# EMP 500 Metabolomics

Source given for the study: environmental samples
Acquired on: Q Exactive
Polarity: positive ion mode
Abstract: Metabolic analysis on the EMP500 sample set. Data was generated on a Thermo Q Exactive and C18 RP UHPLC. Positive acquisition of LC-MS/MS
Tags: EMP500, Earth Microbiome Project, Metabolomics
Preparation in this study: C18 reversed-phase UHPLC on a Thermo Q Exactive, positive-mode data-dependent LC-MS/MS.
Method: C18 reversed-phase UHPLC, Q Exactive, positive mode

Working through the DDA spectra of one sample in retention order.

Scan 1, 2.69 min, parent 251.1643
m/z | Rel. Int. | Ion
251.163 | 93 | precursor
233.154 | 64 | C15H21O2+ (H2O lost)
133.101 | 50 | C10H13+ (C5H10O3 lost)
123.081 | 54 | C8H11O+ (C7H12O2 lost)
115.075 | 100 | C6H11O2+ (C9H12O lost)
101.060 | 72 | C5H9O2+ (C10H14O lost)
95.086 | 58 | C7H11+ (C8H12O3 lost)
93.070 | 76 | C7H9+ (C8H14O3 lost)
81.070 | 49 | C6H9+ (C9H14O3 lost)
69.070 | 49 | C5H9+ (C10H14O3 lost)
-> C15H23O3+; most likely C15H22O3 as [M+H]+. No structure assigned. (p = 0.88)

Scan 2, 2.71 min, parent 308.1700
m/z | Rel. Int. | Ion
205.107 | 13 | C9H17O5+ (C4H9NO2 lost)
173.081 | 16 | C8H13O4+ (C5H13NO3 lost)
155.071 | 20 | C8H11O3+ (C5H15NO4 lost)
119.070 | 48 | C5H11O3+ (C8H15NO4 lost)
115.075 | 16 | C6H11O2+ (C7H15NO5 lost)
101.060 | 73 | C5H9O2+
87.044 | 43 | C4H7O2+
83.049 | 22 | C5H7O+
69.034 | 100 | C4H5O+
59.050 | 28 | C3H7O+
-> C13H26NO7+; most likely C13H22O7 as [M+NH4]+. No structure assigned. (p = 0.97).
Ranked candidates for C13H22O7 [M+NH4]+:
COC(=O)CC(C)OC(=O)CC(C)OC(=O)CC(C)O, p=0.11
none of these, p=0.89

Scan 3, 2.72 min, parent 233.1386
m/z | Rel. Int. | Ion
129.091 | 62 | C7H13O2+ (C4H8O3 lost)
119.070 | 42 | C5H11O3+ (C6H10O2 lost)
115.075 | 79 | C6H11O2+ (C5H10O3 lost)
106.086 | 29 | 
101.060 | 82 | C5H9O2+ (C6H12O3 lost)
87.044 | 57 | C4H7O2+ (C7H14O3 lost)
73.065 | 23 | C4H9O+ (C7H12O4 lost)
69.070 | 100 | C5H9+ (C6H12O5 lost)
59.050 | 86 | C3H7O+ (C8H14O4 lost)
55.055 | 24 | C4H7+ (C7H14O5 lost)
-> C11H21O5+; most likely C11H20O5 as [M+H]+. No structure assigned. (p = 0.97).
Ranked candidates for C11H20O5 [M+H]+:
3-(3-hydroxypentanoyloxy)hexanoic acid, CCCC(CC(=O)O)OC(=O)CC(O)CC, p=0.43
3-(3-hydroxyhexanoyloxy)pentanoic acid, CCCC(O)CC(=O)OC(CC)CC(=O)O, p=0.11
none of these, p=0.46

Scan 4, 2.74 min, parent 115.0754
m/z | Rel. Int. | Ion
115.075 | 31 | precursor
83.049 | 22 | C5H7O+ (CH4O lost)
73.065 | 100 | C4H9O+ (C2H2O lost)
71.029 | 5 | 
55.055 | 98 | C4H7+ (C2H4O2 lost)
-> Ion formula C6H11O2+; adduct and structure open. (p = 1.00)

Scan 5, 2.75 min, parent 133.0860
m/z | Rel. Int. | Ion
115.075 | 21 | C6H11O2+ (H2O lost)
101.060 | 11 | C5H9O2+ (CH4O lost)
83.049 | 16 | C5H7O+ (CH6O2 lost)
73.065 | 73 | C4H9O+ (C2H4O2 lost)
59.050 | 12 | C3H7O+ (C3H6O2 lost)
55.055 | 100 | C4H7+ (C2H6O3 lost)
-> Ion formula C6H13O3+; adduct and structure open. (p = 1.00)

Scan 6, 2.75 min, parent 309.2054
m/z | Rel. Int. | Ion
291.194 | 54 | C18H27O3+ (H2O lost)
273.185 | 38 | 
119.070 | 38 | 
101.060 | 55 | C5H9O2+
95.086 | 31 | C7H11+
93.070 | 26 | C7H9+
87.044 | 47 | C4H7O2+
81.070 | 35 | C6H9+
69.034 | 100 | C4H5O+
59.050 | 26 | 
-> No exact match. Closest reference: FA 18:3;O2 ([M+H-H2O]+ 293.2111), shifted by +15.9949 (+O). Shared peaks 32, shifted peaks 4. Ion formula C18H29O4+. The formula is firmer than the structure.

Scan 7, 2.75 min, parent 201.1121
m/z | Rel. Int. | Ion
101.060 | 28 | C5H9O2+ (C5H8O2 lost)
83.049 | 100 | C5H7O+ (C5H10O3 lost)
55.055 | 22 | C4H7+ (C6H10O4 lost)
-> Ion formula C10H17O4+; adduct and structure open. (p = 1.00)

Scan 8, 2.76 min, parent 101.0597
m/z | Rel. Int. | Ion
101.060 | 26 | precursor
83.049 | 19 | C5H7O+ (H2O lost)
59.061 | 4 | 
59.050 | 31 | C3H7O+ (C2H2O lost)
55.055 | 100 | C4H7+ (CH2O2 lost)
-> Ion formula C5H9O2+; adduct and structure open. (p = 1.00)

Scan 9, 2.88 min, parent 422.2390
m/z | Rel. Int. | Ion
273.133 | 16 | C13H21O6+ (C6H15NO3 lost)
191.092 | 17 | C8H15O5+
173.081 | 25 | C8H13O4+
169.086 | 27 | C9H13O3+
155.070 | 35 | C8H11O3+
105.055 | 16 | C4H9O3+
101.060 | 22 | C5H9O2+
87.044 | 43 | C4H7O2+
83.049 | 41 | C5H7O+
69.034 | 100 | C4H5O+
-> C19H36NO9+; most likely C19H32O9 as [M+NH4]+. No structure assigned. (p = 0.97)

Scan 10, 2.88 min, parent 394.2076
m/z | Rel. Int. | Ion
191.092 | 10 | C8H15O5+
187.097 | 10 | C9H15O4+
173.081 | 16 | C8H13O4+
169.086 | 15 | C9H13O3+
155.070 | 23 | C8H11O3+
105.055 | 11 | C4H9O3+
101.060 | 26 | C5H9O2+
87.044 | 39 | C4H7O2+
83.049 | 41 | C5H7O+
69.034 | 100 | C4H5O+
-> C17H32NO9+; most likely C17H28O9 as [M+NH4]+. No structure assigned. Likely class: Carboxylic acids and derivatives. (p = 0.99)

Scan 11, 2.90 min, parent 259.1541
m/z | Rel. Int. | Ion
227.128 | 71 | C12H19O4+ (CH4O lost)
191.107 | 70 | C12H15O2+ (CH8O3 lost)
173.096 | 45 | C12H13O+ (CH10O4 lost)
163.112 | 83 | C11H15O+ (C2H8O4 lost)
145.101 | 67 | C11H13+ (C2H10O5 lost)
135.117 | 47 | C10H15+ (C3H8O5 lost)
121.101 | 100 | C9H13+ (C4H10O5 lost)
107.049 | 47 | C7H7O+ (C6H16O4 lost)
81.070 | 43 | C6H9+ (C7H14O5 lost)
69.034 | 46 | C4H5O+ (C9H18O4 lost)
-> Formula only (level 4): ion C13H23O5+; adduct uncertain.

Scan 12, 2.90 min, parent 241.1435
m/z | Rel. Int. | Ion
223.169 | 61 | 
191.107 | 50 | C12H15O2+ (CH6O2 lost)
163.112 | 78 | C11H15O+ (C2H6O3 lost)
145.101 | 67 | C11H13+ (C2H8O4 lost)
121.101 | 100 | C9H13+ (C4H8O4 lost)
111.044 | 49 | C6H7O2+ (C7H14O2 lost)
107.086 | 52 | C8H11+ (C5H10O4 lost)
95.086 | 64 | C7H11+ (C6H10O4 lost)
93.070 | 63 | C7H9+ (C6H12O4 lost)
81.070 | 76 | C6H9+ (C7H12O4 lost)
-> Ion formula C13H21O4+; adduct and structure open. (p = 0.99)

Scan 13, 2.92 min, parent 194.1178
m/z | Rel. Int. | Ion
194.118 | 100 | precursor
175.148 | 20 | 
139.052 | 10 | 
135.117 | 55 | C10H15+ (CHNO2 lost)
135.044 | 51 | C8H7O2+ (C3H9N lost)
133.101 | 21 | C10H13+ (CH3NO2 lost)
119.086 | 10 | C9H11+ (C2H5NO2 lost)
107.086 | 17 | C8H11+ (C3H5NO2 lost)
93.070 | 15 | C7H9+ (C4H7NO2 lost)
58.066 | 18 | C3H8N+ (C8H8O2 lost)
-> Ion formula C11H16NO2+; adduct and structure open. (p = 0.97).
Ranked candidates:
(4-carboxyphenyl)methyl-trimethylazanium, C[N+](C)(C)Cc1ccc(C(=O)O)cc1 as [M]+, p=0.07
3,4-Methylenedioxy-N-methylamphetamine (MDMA), CNC(C)Cc1ccc2c(c1)OCO2 as [M+H]+, p=0.04
none of these, p=0.89

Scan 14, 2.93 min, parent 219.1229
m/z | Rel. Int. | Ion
133.086 | 5 | C6H13O3+ (C4H6O2 lost)
119.070 | 12 | C5H11O3+ (C5H8O2 lost)
115.075 | 100 | C6H11O2+ (C4H8O3 lost)
105.055 | 7 | C4H9O3+ (C6H10O2 lost)
101.060 | 35 | C5H9O2+ (C5H10O3 lost)
87.044 | 56 | C4H7O2+ (C6H12O3 lost)
83.049 | 20 | C5H7O+ (C5H12O4 lost)
73.065 | 42 | C4H9O+ (C6H10O4 lost)
59.050 | 27 | C3H7O+ (C7H12O4 lost)
55.055 | 55 | C4H7+ (C6H12O5 lost)
-> C10H19O5+; most likely C10H18O5 as [M+H]+. No structure assigned. (p = 0.99).
Ranked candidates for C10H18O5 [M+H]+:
3-(3-hydroxypentanoyloxy)pentanoic acid, CCC(O)CC(=O)OC(CC)CC(=O)O, p=0.04
methyl 3-(3-hydroxybutanoyloxy)pentanoate, CCC(CC(=O)OC)OC(=O)CC(C)O, p=0.04
3-(3-hydroxyhexanoyloxy)butanoic acid, CCCC(O)CC(=O)OC(C)CC(=O)O, p=0.04
none of these, p=0.88

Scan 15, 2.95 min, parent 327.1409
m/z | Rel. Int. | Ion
327.141 | 100 | precursor
227.089 | 13 | C9H16NaO5+ (C5H8O2 lost)
224.098 | 2 | 
223.094 | 40 | C10H16NaO4+ (C4H8O3 lost)
213.074 | 11 | C8H14NaO5+ (C6H10O2 lost)
209.079 | 4 | C9H14NaO4+ (C5H10O3 lost)
127.037 | 4 | C4H8NaO3+
-> C14H24NaO7+; most likely C14H24O7 as [M+Na]+. No structure assigned. (p = 0.97).
Ranked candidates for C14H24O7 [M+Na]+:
CCOC(=O)CC(C)OC(=O)CC(C)OC(=O)CC(C)O, p=0.23
6-[4-(4-hydroxybutanoyloxy)butanoyloxy]hexanoic acid, O=C(O)CCCCCOC(=O)CCCOC(=O)CCCO, p=0.03
none of these, p=0.74

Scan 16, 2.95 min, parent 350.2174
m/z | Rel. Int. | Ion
219.123 | 22 | C10H19O5+ (C6H13NO2 lost)
201.113 | 22 | C10H17O4+ (C6H15NO3 lost)
169.087 | 19 | C9H13O3+ (C7H19NO4 lost)
119.070 | 71 | C5H11O3+
115.075 | 47 | C6H11O2+
101.060 | 100 | C5H9O2+
87.044 | 32 | C4H7O2+
83.049 | 57 | C5H7O+
69.034 | 63 | C4H5O+
59.050 | 24 | C3H7O+
-> C16H32NO7+; most likely C16H28O7 as [M+NH4]+. No structure assigned. (p = 0.99)

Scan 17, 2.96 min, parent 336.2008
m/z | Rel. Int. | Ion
201.112 | 16 | C10H17O4+ (C5H13NO3 lost)
119.071 | 21 | C5H11O3+
115.076 | 21 | C6H11O2+
101.060 | 100 | C5H9O2+
87.044 | 12 | C4H7O2+
83.049 | 64 | C5H7O+
69.070 | 10 | C5H9+
69.034 | 19 | C4H5O+
59.050 | 10 | C3H7O+
55.055 | 17 | C4H7+
-> C15H30NO7+; most likely C15H26O7 as [M+NH4]+. No structure assigned. (p = 0.98)

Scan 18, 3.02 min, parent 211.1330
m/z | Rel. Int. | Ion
193.123 | 100 | C12H17O2+ (H2O lost)
147.117 | 75 | C11H15+ (CH2O2 + H2O lost)
133.101 | 85 | C10H13+ (C2H6O3 lost)
95.086 | 90 | C7H11+ (C5H8O3 lost)
95.049 | 83 | C6H7O+ (C6H12O2 lost)
93.070 | 70 | C7H9+ (C5H10O3 lost)
83.086 | 72 | C6H11+ (C6H8O3 lost)
81.070 | 94 | C6H9+ (C6H10O3 lost)
81.034 | 96 | C5H5O+ (C7H14O2 lost)
67.055 | 81 | C5H7+ (C7H12O3 lost)
-> Ion formula C12H19O3+; adduct and structure open. (p = 1.00)

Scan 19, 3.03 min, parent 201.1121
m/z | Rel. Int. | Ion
101.060 | 69 | C5H9O2+ (C5H8O2 lost)
95.086 | 6 | 
83.049 | 100 | C5H7O+ (C5H10O3 lost)
59.050 | 12 | C3H7O+ (C7H10O3 lost)
55.055 | 47 | C4H7+ (C6H10O4 lost)
-> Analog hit: 3,4-dimethoxy-5-hydroxybenzaldehyde | COC(=CO)C(=CCC=O)OC | [M+H]+ | delta +28.0313 | +C2H4. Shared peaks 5, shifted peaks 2. That gives C10H16O4 ([M+H]+). Treat the relationship as a lead only.

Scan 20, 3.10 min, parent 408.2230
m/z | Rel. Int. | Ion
205.107 | 9 | C9H17O5+
187.097 | 22 | C9H15O4+
169.086 | 25 | C9H13O3+
155.070 | 8 | C8H11O3+
105.055 | 10 | C4H9O3+
101.060 | 76 | C5H9O2+
87.044 | 29 | C4H7O2+
83.049 | 100 | C5H7O+
69.034 | 68 | C4H5O+
55.055 | 9 | C4H7+
-> C18H34NO9+; most likely C18H30O9 as [M+NH4]+. No structure assigned. Likely class: Carboxylic acids and derivatives. (p = 0.98)

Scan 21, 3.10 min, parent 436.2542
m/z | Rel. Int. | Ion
273.133 | 13 | C13H21O6+ (C7H17NO3 lost)
205.107 | 22 | C9H17O5+
187.097 | 40 | C9H15O4+
169.086 | 43 | C9H13O3+
155.070 | 16 | C8H11O3+
105.055 | 16 | C4H9O3+
101.060 | 78 | C5H9O2+
87.044 | 28 | C4H7O2+
83.049 | 100 | C5H7O+
69.034 | 73 | C4H5O+
-> C20H38NO9+; most likely C20H34O9 as [M+NH4]+. No structure assigned. (p = 0.91)

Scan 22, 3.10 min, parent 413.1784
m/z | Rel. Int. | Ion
413.179 | 100 | precursor
327.141 | 17 | C14H24NaO7+ (C4H6O2 lost)
313.125 | 12 | C13H22NaO7+ (C5H8O2 lost)
309.130 | 13 | C14H22NaO6+ (C4H8O3 lost)
295.115 | 19 | C13H20NaO6+ (C5H10O3 lost)
241.105 | 5 | C10H18NaO5+ (C8H12O4 lost)
227.089 | 36 | C9H16NaO5+ (C9H14O4 lost)
223.094 | 5 | C10H16NaO4+ (C8H14O5 lost)
209.079 | 22 | C9H14NaO4+
195.063 | 4 | C8H12NaO4+
-> C18H30NaO9+; most likely C18H30O9 as [M+Na]+. No structure assigned. (p = 0.98)

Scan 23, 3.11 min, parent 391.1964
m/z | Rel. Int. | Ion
187.097 | 12 | C9H15O4+
169.086 | 17 | C9H13O3+
155.070 | 8 | C8H11O3+
149.024 | 13 | C8H5O3+
105.055 | 12 | C4H9O3+
101.060 | 76 | C5H9O2+
87.044 | 38 | C4H7O2+
83.049 | 100 | C5H7O+
69.034 | 96 | C4H5O+
55.055 | 13 | C4H7+
-> C18H31O9+; most likely C18H30O9 as [M+H]+. No structure assigned. (p = 0.96)

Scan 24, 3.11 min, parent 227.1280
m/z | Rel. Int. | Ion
213.112 | 100 | C11H17O4+ (CH2 lost)
167.107 | 11 | C10H15O2+ (C2H4O2 lost)
149.096 | 73 | C10H13O+ (C2H6O3 lost)
131.086 | 26 | C10H11+ (C2H8O4 lost)
121.101 | 29 | C9H13+ (C3H6O4 lost)
107.086 | 11 | C8H11+ (C4H8O4 lost)
95.086 | 6 | C7H11+ (C5H8O4 lost)
93.070 | 20 | C7H9+ (C5H10O4 lost)
81.070 | 17 | C6H9+ (C6H10O4 lost)
79.054 | 10 | C6H7+ (C6H12O4 lost)
-> C12H19O4+; most likely C12H18O4 as [M+H]+. No structure assigned. (p = 0.97)

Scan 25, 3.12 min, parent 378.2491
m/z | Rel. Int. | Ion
115.076 | 100 | C6H11O2+
101.060 | 50 | C5H9O2+
97.065 | 36 | C6H9O+
95.086 | 24 | C7H11+
93.070 | 23 | C7H9+
87.044 | 24 | C4H7O2+
83.049 | 34 | C5H7O+
81.070 | 25 | C6H9+
69.070 | 41 | C5H9+
69.034 | 33 | C4H5O+
-> C18H36NO7+; most likely C18H32O7 as [M+NH4]+. No structure assigned. (p = 0.96)

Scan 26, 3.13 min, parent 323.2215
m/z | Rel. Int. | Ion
305.211 | 93 | C19H29O3+ (H2O lost)
273.184 | 100 | C18H25O2+ (CH6O2 lost)
123.080 | 69 | C8H11O+
115.076 | 78 | C6H11O2+
107.086 | 87 | C8H11+
101.060 | 84 | C5H9O2+
95.086 | 82 | C7H11+
93.070 | 66 | C7H9+
81.070 | 98 | C6H9+
69.034 | 70 | C4H5O+
-> Ion formula C19H31O4+; adduct and structure open. (p = 1.00)

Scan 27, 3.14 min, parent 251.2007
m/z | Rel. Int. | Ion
251.201 | 64 | precursor
133.101 | 27 | C10H13+ (C6H14O2 lost)
123.117 | 30 | C9H15+ (C7H12O2 lost)
121.101 | 33 | C9H13+ (C7H14O2 lost)
109.101 | 61 | C8H13+ (C8H14O2 lost)
107.086 | 29 | C8H11+ (C8H16O2 lost)
95.086 | 81 | C7H11+ (C9H16O2 lost)
85.065 | 33 | C5H9O+ (C11H18O lost)
81.070 | 100 | C6H9+ (C10H18O2 lost)
67.055 | 63 | C5H7+ (C11H20O2 lost)
-> Ion formula C16H27O2+; adduct and structure open. Likely class: Fatty Acyls. (p = 1.00)

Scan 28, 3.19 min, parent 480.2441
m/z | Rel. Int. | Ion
273.133 | 6 | C13H21O6+
259.117 | 6 | C12H19O6+
191.091 | 5 | C8H15O5+
173.081 | 11 | C8H13O4+
169.086 | 12 | C9H13O3+
155.070 | 27 | C8H11O3+
101.060 | 11 | C5H9O2+
87.044 | 23 | C4H7O2+
83.049 | 29 | C5H7O+
69.034 | 100 | C4H5O+
-> C21H38NO11+; most likely C21H34O11 as [M+NH4]+. No structure assigned. (p = 0.95).
Ranked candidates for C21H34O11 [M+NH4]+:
COC(=O)CC(C)OC(=O)CC(C)OC(=O)CC(C)OC(=O)CC(C)OC(=O)CC(C)O (in silico), p=0.20
none of these, p=0.80

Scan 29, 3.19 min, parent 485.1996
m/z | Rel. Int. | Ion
485.200 | 100 | precursor
399.163 | 15 | 
381.152 | 16 | 
313.125 | 23 | C13H22NaO7+ (C8H12O4 lost)
295.115 | 30 | C13H20NaO6+ (C8H14O5 lost)
281.099 | 23 | C12H18NaO6+
227.089 | 12 | C9H16NaO5+
213.074 | 12 | C8H14NaO5+
209.079 | 16 | C9H14NaO4+
195.063 | 22 | C8H12NaO4+
-> C21H34NaO11+; most likely C21H34O11 as [M+Na]+. No structure assigned. (p = 0.98).
Ranked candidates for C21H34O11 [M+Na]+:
COC(=O)CC(C)OC(=O)CC(C)OC(=O)CC(C)OC(=O)CC(C)OC(=O)CC(C)O (in silico), p=0.20
none of these, p=0.80

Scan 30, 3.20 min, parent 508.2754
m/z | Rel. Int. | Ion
173.082 | 26 | C8H13O4+
169.087 | 24 | C9H13O3+
155.070 | 41 | C8H11O3+
101.060 | 26 | C5H9O2+
95.086 | 20 | C7H11+
89.060 | 24 | C4H9O2+
87.045 | 23 | C4H7O2+
83.049 | 37 | C5H7O+
81.070 | 12 | C6H9+
69.034 | 100 | C4H5O+
-> C23H42NO11+; most likely C23H38O11 as [M+NH4]+. No structure assigned. Likely class: Carboxylic acids and derivatives. (p = 0.90)

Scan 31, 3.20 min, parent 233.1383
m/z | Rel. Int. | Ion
133.086 | 9 | C6H13O3+ (C5H8O2 lost)
115.075 | 100 | C6H11O2+ (C5H10O3 lost)
101.060 | 63 | C5H9O2+ (C6H12O3 lost)
83.049 | 26 | C5H7O+ (C6H14O4 lost)
73.065 | 33 | C4H9O+ (C7H12O4 lost)
59.050 | 5 | C3H7O+ (C8H14O4 lost)
55.055 | 60 | C4H7+ (C7H14O5 lost)
-> Level 3: related to the [M+H]+ ion of Ethylene glycol diglycidyl ether, C(COCC1CO1)OCC1CO1, with +C3H6O (+58.0419 Da). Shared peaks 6, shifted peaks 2. That gives C11H20O5 ([M+H]+). Treat the relationship as a lead only.

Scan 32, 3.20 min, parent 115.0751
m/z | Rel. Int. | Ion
115.075 | 28 | precursor
83.049 | 27 | C5H7O+ (CH4O lost)
73.065 | 90 | C4H9O+ (C2H2O lost)
71.029 | 5 | 
55.055 | 100 | C4H7+ (C2H4O2 lost)
-> Ion formula C6H11O2+; adduct and structure open. (p = 1.00)

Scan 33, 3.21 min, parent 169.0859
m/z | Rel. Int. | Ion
83.049 | 95 | C5H7O+ (C4H6O2 lost)
81.070 | 4 | C6H9+ (C3H4O3 lost)
69.034 | 100 | C4H5O+ (C5H8O2 lost)
55.055 | 18 | C4H7+ (C5H6O3 lost)
-> Ion formula C9H13O3+; adduct and structure open. (p = 1.00)

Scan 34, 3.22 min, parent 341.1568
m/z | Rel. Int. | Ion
341.158 | 100 | precursor
241.105 | 3 | C10H18NaO5+ (C5H8O2 lost)
237.110 | 19 | C11H18NaO4+ (C4H8O3 lost)
227.089 | 24 | C9H16NaO5+ (C6H10O2 lost)
224.098 | 1 | 
223.094 | 25 | C10H16NaO4+ (C5H10O3 lost)
141.052 | 2 | C5H10NaO3+
127.037 | 2 | C4H8NaO3+
-> Ion formula C15H26NaO7+; adduct and structure open. (p = 0.95)

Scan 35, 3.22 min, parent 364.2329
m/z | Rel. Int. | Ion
219.123 | 21 | C10H19O5+ (C7H15NO2 lost)
169.086 | 15 | C9H13O3+ (C8H21NO4 lost)
133.086 | 20 | C6H13O3+
119.070 | 17 | C5H11O3+
115.075 | 100 | C6H11O2+
101.060 | 51 | C5H9O2+
87.044 | 14 | C4H7O2+
83.049 | 59 | C5H7O+
69.034 | 21 | C4H5O+
55.055 | 16 | C4H7+
-> C17H34NO7+; most likely C17H30O7 as [M+NH4]+. No structure assigned. (p = 0.98)

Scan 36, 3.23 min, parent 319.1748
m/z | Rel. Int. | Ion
133.086 | 10 | C6H13O3+ (C9H14O4 lost)
119.070 | 17 | C5H11O3+
115.075 | 100 | C6H11O2+
101.060 | 80 | C5H9O2+
87.044 | 27 | C4H7O2+
83.049 | 75 | C5H7O+
73.065 | 14 | C4H9O+
69.034 | 37 | C4H5O+
59.050 | 23 | C3H7O+
55.055 | 32 | C4H7+
-> C15H27O7+; most likely C15H26O7 as [M+H]+. No structure assigned. (p = 0.99)

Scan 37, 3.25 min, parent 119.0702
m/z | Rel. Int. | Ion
101.060 | 8 | C5H9O2+ (H2O lost)
91.054 | 5 | 
87.044 | 21 | C4H7O2+ (CH4O lost)
69.034 | 4 | C4H5O+ (CH6O2 lost)
59.073 | 8 | 
59.050 | 100 | C3H7O+ (C2H4O2 lost)
58.066 | 8 | 
55.055 | 6 | C4H7+ (CH2O2 + H2O lost)
-> Ion formula C5H11O3+; adduct and structure open. (p = 1.00)

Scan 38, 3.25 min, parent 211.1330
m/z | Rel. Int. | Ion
211.133 | 29 | precursor
193.122 | 65 | C12H17O2+ (H2O lost)
175.112 | 30 | C12H15O+ (2 H2O lost)
157.101 | 28 | C12H13+ (3 H2O lost)
95.049 | 41 | C6H7O+ (C6H12O2 lost)
91.054 | 28 | C7H7+ (C5H12O3 lost)
83.086 | 49 | C6H11+ (C6H8O3 lost)
83.049 | 37 | C5H7O+ (C7H12O2 lost)
81.070 | 29 | C6H9+ (C6H10O3 lost)
81.034 | 100 | C5H5O+ (C7H14O2 lost)
-> Ion formula C12H19O3+; adduct and structure open. (p = 1.00)
